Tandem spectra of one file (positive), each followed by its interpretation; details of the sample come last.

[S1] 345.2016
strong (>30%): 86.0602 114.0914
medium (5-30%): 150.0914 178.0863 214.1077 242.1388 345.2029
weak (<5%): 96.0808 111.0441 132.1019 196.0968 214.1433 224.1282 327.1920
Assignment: C16H29N2O6+; most likely C16H28N2O6 as [M+H]+. No structure assigned. Class: Carboxylic acids and derivatives. Observed at 3.8 min.
Assigned peaks: 86.0602 C4H8NO+; 114.0914 C6H12NO+; 150.0914 C9H12NO+; 178.0863 C10H12NO2+; 196.0968 C10H14NO3+; 214.1077 C10H16NO4+; 242.1388 C12H20NO4+; 345.2029 C16H29N2O6+ (precursor)
Ranked candidates for C16H28N2O6 [M+H]+: O=C(O)CCCNC(=O)CCCCCCC(=O)NCCCC(=O)O, p=0.15; O=C(O)CCCCCNC(=O)CCCCC(=O)NCCCC(=O)O (in silico), p=0.14; none of these, p=0.71

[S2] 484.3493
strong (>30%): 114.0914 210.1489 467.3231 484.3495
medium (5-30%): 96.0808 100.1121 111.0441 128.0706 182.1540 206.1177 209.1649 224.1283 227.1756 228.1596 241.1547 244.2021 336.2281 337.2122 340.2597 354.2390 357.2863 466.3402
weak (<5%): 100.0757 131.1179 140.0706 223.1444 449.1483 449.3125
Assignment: C24H46N5O5+; most likely C24H45N5O5 as [M+H]+. No structure assigned. Observed at 3.8 min.
Assigned peaks: 96.0808 C6H10N+; 100.0757 C5H10NO+; 100.1121 C6H14N+; 111.0441 C6H7O2+; 114.0914 C6H12NO+; 128.0706 C6H10NO2+; 140.0706 C7H10NO2+; 182.1540 C11H20NO+; 206.1177 C12H16NO2+; 209.1649 C12H21N2O+; 210.1489 C12H20NO2+; 223.1444 C12H19N2O2+; 224.1283 C12H18NO3+; 227.1756 C12H23N2O2+; 228.1596 C12H22NO3+; 241.1547 C12H21N2O3+; 244.2021 C12H26N3O2+; 336.2281 C18H30N3O3+; 337.2122 C18H29N2O4+; 340.2597 C18H34N3O3+; 354.2390 C18H32N3O4+; 357.2863 C18H37N4O3+; 449.3125 C24H41N4O4+ loss of H2O + NH3; 466.3402 C24H44N5O4+ loss of H2O; 467.3231 C24H43N4O5+ loss of NH3; 484.3495 C24H46N5O5+ (precursor)

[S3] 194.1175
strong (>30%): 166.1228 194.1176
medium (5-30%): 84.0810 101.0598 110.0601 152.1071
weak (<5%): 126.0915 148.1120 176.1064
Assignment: The ion is C11H16NO2+. Observed at 3.8 min.
Assigned peaks: 84.0810 C5H10N+; 101.0598 C5H9O2+ loss of C6H7N; 110.0601 C6H8NO+ loss of C5H8O; 152.1071 C9H14NO+ loss of C2H2O; 166.1228 C10H16NO+ loss of CO; 194.1176 C11H16NO2+ (precursor)

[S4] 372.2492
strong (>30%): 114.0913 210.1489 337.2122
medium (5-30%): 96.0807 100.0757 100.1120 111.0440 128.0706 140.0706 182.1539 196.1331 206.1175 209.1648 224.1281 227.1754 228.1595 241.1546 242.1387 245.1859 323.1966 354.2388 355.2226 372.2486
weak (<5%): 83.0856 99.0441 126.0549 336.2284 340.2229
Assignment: C18H34N3O5+; most likely C18H33N3O5 as [M+H]+. No structure assigned. Observed at 3.8 min.
Assigned peaks: 96.0807 C6H10N+; 100.0757 C5H10NO+; 100.1120 C6H14N+; 111.0440 C6H7O2+; 114.0913 C6H12NO+; 126.0549 C6H8NO2+; 128.0706 C6H10NO2+; 140.0706 C7H10NO2+; 182.1539 C11H20NO+; 196.1331 C11H18NO2+; 209.1648 C12H21N2O+; 210.1489 C12H20NO2+; 224.1281 C12H18NO3+; 227.1754 C12H23N2O2+; 228.1595 C12H22NO3+; 241.1546 C12H21N2O3+; 242.1387 C12H20NO4+; 245.1859 C12H25N2O3+; 323.1966 C17H27N2O4+ loss of CH7NO; 337.2122 C18H29N2O4+ loss of H2O + NH3; 354.2388 C18H32N3O4+ loss of H2O; 355.2226 C18H31N2O5+ loss of NH3; 372.2486 C18H34N3O5+ (precursor)

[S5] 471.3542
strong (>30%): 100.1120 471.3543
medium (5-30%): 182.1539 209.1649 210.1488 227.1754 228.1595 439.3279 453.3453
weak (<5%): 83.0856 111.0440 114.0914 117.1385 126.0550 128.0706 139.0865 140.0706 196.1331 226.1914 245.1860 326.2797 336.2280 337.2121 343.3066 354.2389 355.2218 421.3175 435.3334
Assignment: The ion is C24H47N4O5+. Observed at 3.8 min.
Assigned peaks: 83.0856 C6H11+; 100.1120 C6H14N+; 111.0440 C6H7O2+; 117.1385 C6H17N2+; 126.0550 C6H8NO2+; 128.0706 C6H10NO2+; 182.1539 C11H20NO+; 196.1331 C11H18NO2+; 209.1649 C12H21N2O+; 210.1488 C12H20NO2+; 226.1914 C12H24N3O+; 227.1754 C12H23N2O2+; 228.1595 C12H22NO3+; 245.1860 C12H25N2O3+; 326.2797 C18H36N3O2+; 343.3066 C18H39N4O2+; 421.3175 C23H41N4O3+ loss of CH6O2; 435.3334 C24H43N4O3+ loss of 2 H2O; 439.3279 C23H43N4O4+ loss of CH4O; 471.3543 C24H47N4O5+ (precursor)

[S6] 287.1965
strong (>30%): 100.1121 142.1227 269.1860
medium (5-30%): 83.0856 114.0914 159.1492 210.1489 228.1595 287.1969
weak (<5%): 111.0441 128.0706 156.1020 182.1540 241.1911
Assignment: C14H27N2O4+; most likely C14H26N2O4 as [M+H]+. No structure assigned. Class: Fatty Acyls. Observed at 3.8 min.
Assigned peaks: 83.0856 C6H11+; 100.1121 C6H14N+; 114.0914 C6H12NO+; 142.1227 C8H16NO+; 159.1492 C8H19N2O+; 182.1540 C11H20NO+; 210.1489 C12H20NO2+ loss of C2H7NO2; 228.1595 C12H22NO3+ loss of C2H5NO; 269.1860 C14H25N2O3+ loss of H2O; 287.1969 C14H27N2O4+ (precursor)
Ranked candidates for C14H26N2O4 [M+H]+: CC(=O)NCCCCCCNC(=O)CCCCC(=O)O (in silico), p=0.23; none of these, p=0.77

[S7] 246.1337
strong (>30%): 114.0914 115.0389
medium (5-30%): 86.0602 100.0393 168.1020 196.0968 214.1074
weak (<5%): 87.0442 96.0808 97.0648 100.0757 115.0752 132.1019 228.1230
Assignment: C11H20NO5+; most likely C11H19NO5 as [M+H]+. No structure assigned. Class: Fatty Acyls. Observed at 3.9 min.
Assigned peaks: 86.0602 C4H8NO+; 87.0442 C4H7O2+; 100.0393 C4H6NO2+; 114.0914 C6H12NO+; 115.0389 C5H7O3+; 168.1020 C9H14NO2+ loss of C2H6O3; 196.0968 C10H14NO3+ loss of CH6O2; 214.1074 C10H16NO4+ loss of CH4O
Ranked candidates for C11H19NO5 [M+H]+: 6-[(4-methoxy-4-oxobutanoyl)amino]hexanoic acid, COC(=O)CCC(=O)NCCCCCC(=O)O, p=0.17; 6-(4-carboxybutanoylamino)hexanoic acid, O=C(O)CCCCCNC(=O)CCCC(=O)O (in silico), p=0.03; none of these, p=0.80

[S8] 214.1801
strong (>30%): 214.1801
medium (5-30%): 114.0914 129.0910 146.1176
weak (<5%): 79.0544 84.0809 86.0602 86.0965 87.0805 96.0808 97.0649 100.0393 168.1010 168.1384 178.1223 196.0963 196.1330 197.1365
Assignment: C12H24NO2+; most likely C12H23NO2 as [M+H]+. No structure assigned. Observed at 3.9 min.
Assigned peaks: 79.0544 C6H7+; 86.0602 C4H8NO+; 87.0805 C5H11O+; 96.0808 C6H10N+; 97.0649 C6H9O+; 100.0393 C4H6NO2+; 114.0914 C6H12NO+; 129.0910 C7H13O2+ loss of C5H11N; 146.1176 C7H16NO2+ loss of C5H8; 214.1801 C12H24NO2+ (precursor)
Ranked candidates for C12H23NO2 [M+H]+: COC(=O)CCCCCNC1CCCC1 (in silico), p=0.19; none of these, p=0.81

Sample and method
Source given for the study: environmental samples
Instrument: Q Exactive
Study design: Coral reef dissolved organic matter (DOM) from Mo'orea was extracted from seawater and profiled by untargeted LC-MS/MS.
Material: seawater DOM (PPL extract)
Setting: coral reef, Mo'orea
Method: Q Exactive LC-MS/MS, PPL extract
Study: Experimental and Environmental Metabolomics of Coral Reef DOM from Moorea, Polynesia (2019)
